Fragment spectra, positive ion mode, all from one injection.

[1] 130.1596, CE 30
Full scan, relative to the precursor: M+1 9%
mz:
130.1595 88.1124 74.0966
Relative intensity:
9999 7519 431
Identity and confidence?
Composition C8H20N+; not identified further. Likely class: Organonitrogen compounds. It comes off at 2.5 min.
Peak formulas, by exact mass: 74.0966: C4H12N+ loss of C4H8; 88.1124: C5H14N+ loss of C3H6; 130.1595: C8H20N+ precursor

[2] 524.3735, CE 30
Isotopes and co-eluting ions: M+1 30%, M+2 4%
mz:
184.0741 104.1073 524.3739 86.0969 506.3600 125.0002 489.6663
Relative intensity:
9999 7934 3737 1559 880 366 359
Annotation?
Lipid: LPC 18:0 (C26H54NO7P, [M+H]+). Branching and the place of the chain on the backbone are not determined. It comes off at 2.5 min.
Peak formulas, by exact mass: 86.0969: C5H12N+; 104.1073: C5H14NO+; 184.0741: C5H15NO4P+; 524.3739: C26H55NO7P+ precursor

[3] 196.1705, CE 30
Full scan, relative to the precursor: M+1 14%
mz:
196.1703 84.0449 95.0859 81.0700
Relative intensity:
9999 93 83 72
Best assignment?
Composition C12H22NO+; not identified further. It comes off at 2.5 min.
Peak formulas, by exact mass: 81.0700: C6H9+ loss of C6H13NO; 84.0449: C4H6NO+ loss of C8H16; 95.0859: C7H11+ loss of C5H11NO; 196.1703: C12H22NO+ precursor

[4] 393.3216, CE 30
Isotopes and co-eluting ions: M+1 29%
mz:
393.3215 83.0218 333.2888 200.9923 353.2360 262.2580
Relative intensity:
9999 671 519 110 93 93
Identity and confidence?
Unknown. It comes off at 2.5 min.

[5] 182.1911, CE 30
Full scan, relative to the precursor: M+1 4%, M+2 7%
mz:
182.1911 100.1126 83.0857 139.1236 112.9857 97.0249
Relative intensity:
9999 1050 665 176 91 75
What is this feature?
Composition C12H24N+; not identified further. It comes off at 2.5 min.
Peak formulas, by exact mass: 83.0857: C6H11+ loss of C6H13N; 100.1126: C6H14N+ loss of C6H10; 182.1911: C12H24N+ precursor

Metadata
Organism: Homo sapiens
Acquired on: Thermo Q Exactive Plus Orbitrap
Material: jejunum lumen supernatant
Method: CSH, positive mode
Time: time point 17
Sample metadata: factor: Time point 17
Study: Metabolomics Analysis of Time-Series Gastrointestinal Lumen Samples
